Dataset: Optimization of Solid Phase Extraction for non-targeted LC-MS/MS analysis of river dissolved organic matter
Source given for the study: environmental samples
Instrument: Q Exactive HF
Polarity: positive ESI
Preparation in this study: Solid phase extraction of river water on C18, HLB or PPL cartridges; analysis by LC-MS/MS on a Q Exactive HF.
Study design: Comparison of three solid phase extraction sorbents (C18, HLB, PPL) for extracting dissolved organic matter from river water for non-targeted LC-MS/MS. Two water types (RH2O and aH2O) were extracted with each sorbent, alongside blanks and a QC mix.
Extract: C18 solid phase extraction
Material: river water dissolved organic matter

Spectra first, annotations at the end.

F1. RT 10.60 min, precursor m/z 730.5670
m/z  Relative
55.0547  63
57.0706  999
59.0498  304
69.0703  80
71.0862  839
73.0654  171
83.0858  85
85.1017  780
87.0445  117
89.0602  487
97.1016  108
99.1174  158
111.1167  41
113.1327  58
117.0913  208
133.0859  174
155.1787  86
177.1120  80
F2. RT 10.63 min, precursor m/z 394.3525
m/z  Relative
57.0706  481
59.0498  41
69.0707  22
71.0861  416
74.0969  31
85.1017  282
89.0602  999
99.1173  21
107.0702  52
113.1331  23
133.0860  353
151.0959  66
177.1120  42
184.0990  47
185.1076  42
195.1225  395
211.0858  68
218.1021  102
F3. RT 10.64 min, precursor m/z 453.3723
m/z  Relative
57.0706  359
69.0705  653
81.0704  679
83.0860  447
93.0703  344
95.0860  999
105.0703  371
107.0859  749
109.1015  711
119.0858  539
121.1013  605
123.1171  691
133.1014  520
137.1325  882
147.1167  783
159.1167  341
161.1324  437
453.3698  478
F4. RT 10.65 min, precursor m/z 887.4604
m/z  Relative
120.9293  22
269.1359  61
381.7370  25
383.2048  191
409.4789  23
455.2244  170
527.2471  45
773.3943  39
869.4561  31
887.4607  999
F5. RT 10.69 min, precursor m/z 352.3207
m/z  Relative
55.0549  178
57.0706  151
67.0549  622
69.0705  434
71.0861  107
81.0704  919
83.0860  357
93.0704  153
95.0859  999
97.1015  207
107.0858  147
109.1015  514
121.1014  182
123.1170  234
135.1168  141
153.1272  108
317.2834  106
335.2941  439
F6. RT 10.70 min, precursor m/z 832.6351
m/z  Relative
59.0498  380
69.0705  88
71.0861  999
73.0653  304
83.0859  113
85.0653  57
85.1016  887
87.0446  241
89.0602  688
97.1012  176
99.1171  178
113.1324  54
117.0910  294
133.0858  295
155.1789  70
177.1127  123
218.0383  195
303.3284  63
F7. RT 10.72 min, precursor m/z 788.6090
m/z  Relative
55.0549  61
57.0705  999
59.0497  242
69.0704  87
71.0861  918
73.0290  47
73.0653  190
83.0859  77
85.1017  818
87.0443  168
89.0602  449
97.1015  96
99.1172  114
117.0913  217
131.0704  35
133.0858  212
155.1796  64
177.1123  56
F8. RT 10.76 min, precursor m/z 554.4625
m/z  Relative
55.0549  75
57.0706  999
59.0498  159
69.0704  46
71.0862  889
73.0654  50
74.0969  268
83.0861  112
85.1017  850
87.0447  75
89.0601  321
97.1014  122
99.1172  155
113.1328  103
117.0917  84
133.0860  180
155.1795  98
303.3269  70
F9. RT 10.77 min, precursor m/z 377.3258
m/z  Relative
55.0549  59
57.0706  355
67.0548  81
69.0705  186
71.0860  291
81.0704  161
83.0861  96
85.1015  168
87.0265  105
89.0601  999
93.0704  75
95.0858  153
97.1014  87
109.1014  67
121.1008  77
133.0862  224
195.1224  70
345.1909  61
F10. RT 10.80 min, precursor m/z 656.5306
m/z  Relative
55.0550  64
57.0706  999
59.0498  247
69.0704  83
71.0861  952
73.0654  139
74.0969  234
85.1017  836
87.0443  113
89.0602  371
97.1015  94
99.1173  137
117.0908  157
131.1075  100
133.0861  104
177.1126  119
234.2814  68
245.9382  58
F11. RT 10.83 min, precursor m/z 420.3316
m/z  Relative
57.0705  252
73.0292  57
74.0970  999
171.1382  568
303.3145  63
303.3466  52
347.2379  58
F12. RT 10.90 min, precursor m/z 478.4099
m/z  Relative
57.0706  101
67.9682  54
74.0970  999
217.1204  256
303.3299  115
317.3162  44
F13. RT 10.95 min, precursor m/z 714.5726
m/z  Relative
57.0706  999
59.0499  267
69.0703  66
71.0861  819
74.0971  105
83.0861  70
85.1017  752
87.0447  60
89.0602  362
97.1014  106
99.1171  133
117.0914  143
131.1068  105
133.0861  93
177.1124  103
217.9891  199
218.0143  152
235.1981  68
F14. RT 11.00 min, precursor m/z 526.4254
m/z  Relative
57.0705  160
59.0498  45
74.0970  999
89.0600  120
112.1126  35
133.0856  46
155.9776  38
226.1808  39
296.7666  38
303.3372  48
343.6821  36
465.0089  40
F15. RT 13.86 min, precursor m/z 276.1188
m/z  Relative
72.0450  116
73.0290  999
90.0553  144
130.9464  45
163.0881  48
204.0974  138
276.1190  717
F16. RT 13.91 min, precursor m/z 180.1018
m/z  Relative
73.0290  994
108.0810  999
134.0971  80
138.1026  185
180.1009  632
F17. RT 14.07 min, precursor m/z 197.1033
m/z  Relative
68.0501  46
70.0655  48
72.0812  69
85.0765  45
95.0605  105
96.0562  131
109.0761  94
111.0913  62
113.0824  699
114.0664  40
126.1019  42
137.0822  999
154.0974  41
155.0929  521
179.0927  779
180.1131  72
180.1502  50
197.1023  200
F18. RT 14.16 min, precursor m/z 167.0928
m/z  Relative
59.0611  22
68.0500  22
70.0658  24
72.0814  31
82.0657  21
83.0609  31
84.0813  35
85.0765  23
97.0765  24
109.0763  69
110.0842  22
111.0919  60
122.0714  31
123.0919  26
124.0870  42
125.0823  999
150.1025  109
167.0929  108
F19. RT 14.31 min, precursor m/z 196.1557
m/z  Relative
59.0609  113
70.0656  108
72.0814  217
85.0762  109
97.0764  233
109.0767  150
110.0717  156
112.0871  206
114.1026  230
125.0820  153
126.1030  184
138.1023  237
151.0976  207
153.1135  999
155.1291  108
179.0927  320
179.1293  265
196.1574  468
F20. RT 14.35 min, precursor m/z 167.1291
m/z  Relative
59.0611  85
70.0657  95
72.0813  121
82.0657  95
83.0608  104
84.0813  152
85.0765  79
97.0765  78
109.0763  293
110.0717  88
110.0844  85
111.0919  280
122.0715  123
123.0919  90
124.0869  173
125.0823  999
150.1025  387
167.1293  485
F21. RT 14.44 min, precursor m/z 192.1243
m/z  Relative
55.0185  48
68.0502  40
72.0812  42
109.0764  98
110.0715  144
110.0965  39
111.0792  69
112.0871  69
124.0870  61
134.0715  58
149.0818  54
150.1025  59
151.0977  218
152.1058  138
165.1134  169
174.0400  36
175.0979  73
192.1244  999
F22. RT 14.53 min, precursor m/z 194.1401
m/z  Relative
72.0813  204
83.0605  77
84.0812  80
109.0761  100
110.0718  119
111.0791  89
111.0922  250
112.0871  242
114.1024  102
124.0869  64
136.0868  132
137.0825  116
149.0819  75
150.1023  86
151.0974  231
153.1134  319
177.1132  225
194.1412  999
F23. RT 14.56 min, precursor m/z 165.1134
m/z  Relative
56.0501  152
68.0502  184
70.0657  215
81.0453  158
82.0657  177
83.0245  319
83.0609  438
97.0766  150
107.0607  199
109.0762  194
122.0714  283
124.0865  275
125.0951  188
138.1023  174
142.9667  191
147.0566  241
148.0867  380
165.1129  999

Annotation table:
F1 (730.5670): Likely formula C37H76O12 ([M+NH4]+, ion C37H80NO12+).
Candidates for C37H76O12 [M+NH4]+, with the chance of each: CCCCCCCCCCCCOCC(C)OCC(C)OCC(C)OCCOCCOCCOCCOCCOCCOCCOCCO (in silico) (0.12); CCCCCCCCCCCCCCCOCCOCCOCCOCCOCCOCCOCCOCCOCCOCCOCCO (0.06); not listed (0.82)
Peak assignments: 177.1120 = C8H17O4+; 155.1787 = C11H23+; 133.0859 = C6H13O3+; 117.0913 = C6H13O2+; 113.1327 = C8H17+; 111.1167 = C8H15+; 99.1174 = C7H15+; 97.1016 = C7H13+; 89.0602 = C4H9O2+; 87.0445 = C4H7O2+; 85.1017 = C6H13+; 83.0858 = C6H11+; 73.0654 = C4H9O+; 71.0862 = C5H11+; 69.0703 = C5H9+; 59.0498 = C3H7O+; 57.0706 = C4H9+; 55.0547 = C4H7+
F2 (394.3525): Likely formula C21H44O5 ([M+NH4]+, ion C21H48NO5+). Likely class: Organooxygen compounds.
Candidates for C21H44O5 [M+NH4]+, with the chance of each: 2-[2-[2-(2-tridecoxyethoxy)ethoxy]ethoxy]ethanol, CCCCCCCCCCCCCOCCOCCOCCOCCO (0.30); 2-[2-[2-[2-(11-methyldodecoxy)ethoxy]ethoxy]ethoxy]ethanol, CC(C)CCCCCCCCCCOCCOCCOCCOCCO (0.05); not listed (0.65)
Peak assignments: 195.1225 = C8H19O5+; 151.0959 = C6H15O4+; 107.0702 = C4H11O3+; 85.1017 = C6H13+; 71.0861 = C5H11+; 59.0498 = C3H7O+; 57.0706 = C4H9+
F3 (453.3723): The ion is C31H49O2+.
Peak assignments: 453.3698 = C31H49O2+ (precursor); 161.1324 = C12H17+; 159.1167 = C12H15+; 147.1167 = C11H15+; 137.1325 = C10H17+; 133.1014 = C10H13+; 123.1171 = C9H15+; 121.1013 = C9H13+; 119.0858 = C9H11+; 109.1015 = C8H13+; 107.0859 = C8H11+; 105.0703 = C8H9+; 95.0860 = C7H11+; 93.0703 = C7H9+; 83.0860 = C6H11+; 81.0704 = C6H9+; 69.0705 = C5H9+; 57.0706 = C4H9+
F4 (887.4604): The ion is C42H72NaO18+.
Peak assignments: 887.4607 = C42H72NaO18+ (precursor); 527.2471 = C24H40NaO11+; 455.2244 = C21H36NaO9+; 383.2048 = C18H32NaO7+; 269.1359 = C12H22NaO5+
F5 (352.3207): Likely formula C22H38O2 ([M+NH4]+, ion C22H42NO2+).
Peak assignments: 335.2941 = C22H39O2+; 317.2834 = C22H37O+; 153.1272 = C10H17O+; 135.1168 = C10H15+; 123.1170 = C9H15+; 121.1014 = C9H13+; 109.1015 = C8H13+; 107.0858 = C8H11+; 97.1015 = C7H13+; 95.0859 = C7H11+; 93.0704 = C7H9+; 83.0860 = C6H11+; 81.0704 = C6H9+; 71.0861 = C5H11+; 69.0705 = C5H9+; 67.0549 = C5H7+; 57.0706 = C4H9+; 55.0549 = C4H7+
F6 (832.6351): Likely formula C42H86O14 ([M+NH4]+, ion C42H90NO14+).
Candidates for C42H86O14 [M+NH4]+, with the chance of each: CCCCCCCCCCCCOCC(C)OCC(C)OCC(C)OCC(C)OCCOCCOCCOCCOCCOCCOCCOCCOCCO (in silico) (0.16); CCCCCCCCCCCCCCCCOCCOCCOCCOCCOCCOCCOCCOCCOCCOCCOCCOCCOCCO (0.06); not listed (0.78)
Peak assignments: 177.1127 = C8H17O4+; 155.1789 = C11H23+; 133.0858 = C6H13O3+; 117.0910 = C6H13O2+; 113.1324 = C8H17+; 99.1171 = C7H15+; 97.1012 = C7H13+; 89.0602 = C4H9O2+; 87.0446 = C4H7O2+; 85.1016 = C6H13+; 85.0653 = C5H9O+; 83.0859 = C6H11+; 73.0653 = C4H9O+; 71.0861 = C5H11+; 69.0705 = C5H9+; 59.0498 = C3H7O+
F7 (788.6090): Likely formula C40H82O13 ([M+NH4]+, ion C40H86NO13+).
Candidates for C40H82O13 [M+NH4]+, with the chance of each: CCCCCCCCCCCCOCC(C)OCC(C)OCC(C)OCC(C)OCCOCCOCCOCCOCCOCCOCCOCCO (in silico) (0.17); CCCCCCCCCCCCCCCCOCCOCCOCCOCCOCCOCCOCCOCCOCCOCCOCCOCCO (0.03); not listed (0.80)
Peak assignments: 177.1123 = C8H17O4+; 155.1796 = C11H23+; 133.0858 = C6H13O3+; 117.0913 = C6H13O2+; 99.1172 = C7H15+; 97.1015 = C7H13+; 89.0602 = C4H9O2+; 87.0443 = C4H7O2+; 85.1017 = C6H13+; 83.0859 = C6H11+; 73.0653 = C4H9O+; 73.0290 = C3H5O2+; 71.0861 = C5H11+; 69.0704 = C5H9+; 59.0497 = C3H7O+; 57.0705 = C4H9+; 55.0549 = C4H7+
F8 (554.4625): The ion is C29H64NO8+.
Peak assignments: 155.1795 = C11H23+; 117.0917 = C6H13O2+; 113.1328 = C8H17+; 99.1172 = C7H15+; 97.1014 = C7H13+; 87.0447 = C4H7O2+; 85.1017 = C6H13+; 83.0861 = C6H11+; 73.0654 = C4H9O+; 71.0862 = C5H11+; 69.0704 = C5H9+; 59.0498 = C3H7O+; 57.0706 = C4H9+; 55.0549 = C4H7+
F9 (377.3258): Likely formula C21H44O5 ([M+H]+, ion C21H45O5+).
Candidates for C21H44O5 [M+H]+, with the chance of each: 2-[2-[2-(2-tridecoxyethoxy)ethoxy]ethoxy]ethanol, CCCCCCCCCCCCCOCCOCCOCCOCCO (0.32); not listed (0.68)
Peak assignments: 195.1224 = C8H19O5+; 121.1008 = C9H13+; 109.1014 = C8H13+; 97.1014 = C7H13+; 95.0858 = C7H11+; 93.0704 = C7H9+; 85.1015 = C6H13+; 83.0861 = C6H11+; 81.0704 = C6H9+; 71.0860 = C5H11+; 69.0705 = C5H9+; 67.0548 = C5H7+; 57.0706 = C4H9+; 55.0549 = C4H7+
F10 (656.5306): The ion is C34H74NO10+.
Peak assignments: 131.1075 = C7H15O2+; 117.0908 = C6H13O2+; 99.1173 = C7H15+; 97.1015 = C7H13+; 87.0443 = C4H7O2+; 85.1017 = C6H13+; 73.0654 = C4H9O+; 71.0861 = C5H11+; 69.0704 = C5H9+; 59.0498 = C3H7O+; 57.0706 = C4H9+; 55.0550 = C4H7+
F11 (420.3316): The ion is C22H46NO6+.
Peak assignments: 171.1382 = C10H19O2+; 73.0292 = C3H5O2+; 57.0705 = C4H9+
F12 (478.4099): The ion is C26H56NO6+. Another ion of the same compound would help confirm this.
Peak assignments: 74.0970 = C4H12N+; 57.0706 = C4H9+
F13 (714.5726): Likely formula C37H76O11 ([M+NH4]+, ion C37H80NO11+).
Candidates for C37H76O11 [M+NH4]+, with the chance of each: CCCCCCCCCCCCCOCC(C)OCC(C)OCC(C)OCC(C)OCCOCCOCCOCCOCCOCCO (0.30); CCCCCCCCCCCCCCCCCOCCOCCOCCOCCOCCOCCOCCOCCOCCOCCO (0.10); CCCCCCCCCCCCCCOCC(C)OCC(C)OCC(C)OCCOCCOCCOCCOCCOCCOCCO (0.05); CCCCCCCCCCCCOCC(C)OCC(C)OCC(C)OCC(C)OCC(C)OCCOCCOCCOCCOCCO (0.03); not listed (0.52)
Peak assignments: 218.0143 = C3H8NO10+; 131.1068 = C7H15O2+; 117.0914 = C6H13O2+; 99.1171 = C7H15+; 97.1014 = C7H13+; 87.0447 = C4H7O2+; 85.1017 = C6H13+; 83.0861 = C6H11+; 71.0861 = C5H11+; 69.0703 = C5H9+; 59.0499 = C3H7O+; 57.0706 = C4H9+
F14 (526.4254): The ion is C34H56NO3+.
Peak assignments: 74.0970 = C4H12N+; 59.0498 = C3H7O+; 57.0705 = C4H9+
F15 (276.1188): The ion is C10H18N3O6+.
Peak assignments: 276.1190 = C10H18N3O6+ (precursor); 204.0974 = C7H14N3O4+; 90.0553 = C3H8NO2+; 73.0290 = C3H5O2+; 72.0450 = C3H6NO+
F16 (180.1018): The ion is C10H14NO2+.
Candidates for C10H13NO2 [M+H]+, with the chance of each: 3-hydroxy-N-(4-methylphenyl)propanamide, Cc1ccc(NC(=O)CCO)cc1 (0.10); 5-(3-hydroxypropionyl)-2,3-dihydro-1H-pyrrolizine, O=C(CCO)c1ccc2n1CCC2 (0.03); not listed (0.87)
Peak assignments: 180.1009 = C10H14NO2+ (precursor); 134.0971 = C9H12N+; 108.0810 = C7H10N+; 73.0290 = C3H5O2+
F17 (197.1033): Likely formula C8H12N4O2 ([M+H]+, ion C8H13N4O2+).
Peak assignments: 197.1023 = C8H13N4O2+ (precursor); 179.0927 = C8H11N4O+; 155.0929 = C6H11N4O+; 154.0974 = C7H12N3O+; 137.0822 = C6H9N4+; 126.1019 = C6H12N3+; 114.0664 = C4H8N3O+; 113.0824 = C4H9N4+; 111.0913 = C6H11N2+; 109.0761 = C6H9N2+; 96.0562 = C4H6N3+; 95.0605 = C5H7N2+; 85.0765 = C4H9N2+; 72.0812 = C4H10N+; 70.0655 = C4H8N+; 68.0501 = C4H6N+
F18 (167.0928): The ion is C7H11N4O+.
Peak assignments: 167.0929 = C7H11N4O+ (precursor); 125.0823 = C5H9N4+; 124.0870 = C6H10N3+; 111.0919 = C6H11N2+; 109.0763 = C6H9N2+
F19 (196.1557): The ion is C9H18N5+.
Peak assignments: 196.1574 = C9H18N5+ (precursor); 179.1293 = C9H15N4+; 155.1291 = C7H15N4+; 153.1135 = C7H13N4+; 151.0976 = C7H11N4+; 138.1023 = C7H12N3+; 126.1030 = C6H12N3+; 125.0820 = C5H9N4+; 114.1026 = C5H12N3+; 112.0871 = C5H10N3+; 110.0717 = C5H8N3+; 109.0767 = C6H9N2+; 97.0764 = C5H9N2+; 85.0762 = C4H9N2+; 72.0814 = C4H10N+; 70.0656 = C4H8N+; 59.0609 = C2H7N2+
F20 (167.1291): Likely formula C8H14N4 ([M+H]+, ion C8H15N4+).
Peak assignments: 167.1293 = C8H15N4+ (precursor); 150.1025 = C8H12N3+; 125.0823 = C5H9N4+; 124.0869 = C6H10N3+; 123.0919 = C7H11N2+; 122.0715 = C6H8N3+; 111.0919 = C6H11N2+; 110.0717 = C5H8N3+; 109.0763 = C6H9N2+; 97.0765 = C5H9N2+; 85.0765 = C4H9N2+; 84.0813 = C5H10N+; 83.0608 = C4H7N2+; 82.0657 = C5H8N+; 72.0813 = C4H10N+; 70.0657 = C4H8N+; 59.0611 = C2H7N2+
F21 (192.1243): The ion is C9H14N5+.
Peak assignments: 192.1244 = C9H14N5+ (precursor); 175.0979 = C9H11N4+; 165.1134 = C8H13N4+; 152.1058 = C7H12N4+•; 151.0977 = C7H11N4+; 150.1025 = C8H12N3+; 149.0818 = C7H9N4+; 134.0715 = C7H8N3+; 124.0870 = C6H10N3+; 112.0871 = C5H10N3+; 110.0965 = C7H12N+; 110.0715 = C5H8N3+; 109.0764 = C6H9N2+; 72.0812 = C4H10N+; 68.0502 = C4H6N+
F22 (194.1401): The ion is C9H16N5+.
Peak assignments: 194.1412 = C9H16N5+ (precursor); 153.1134 = C7H13N4+; 151.0974 = C7H11N4+; 150.1023 = C8H12N3+; 149.0819 = C7H9N4+; 137.0825 = C6H9N4+; 136.0868 = C7H10N3+; 124.0869 = C6H10N3+; 114.1024 = C5H12N3+; 112.0871 = C5H10N3+; 111.0922 = C6H11N2+; 110.0718 = C5H8N3+; 109.0761 = C6H9N2+; 84.0812 = C5H10N+; 83.0605 = C4H7N2+; 72.0813 = C4H10N+
F23 (165.1134): The ion is C8H13N4+.
Peak assignments: 165.1129 = C8H13N4+ (precursor); 148.0867 = C8H10N3+; 138.1023 = C7H12N3+; 124.0865 = C6H10N3+; 122.0714 = C6H8N3+; 109.0762 = C6H9N2+; 107.0607 = C6H7N2+; 97.0766 = C5H9N2+; 83.0609 = C4H7N2+; 82.0657 = C5H8N+; 81.0453 = C4H5N2+; 70.0657 = C4H8N+; 68.0502 = C4H6N+; 56.0501 = C3H6N+
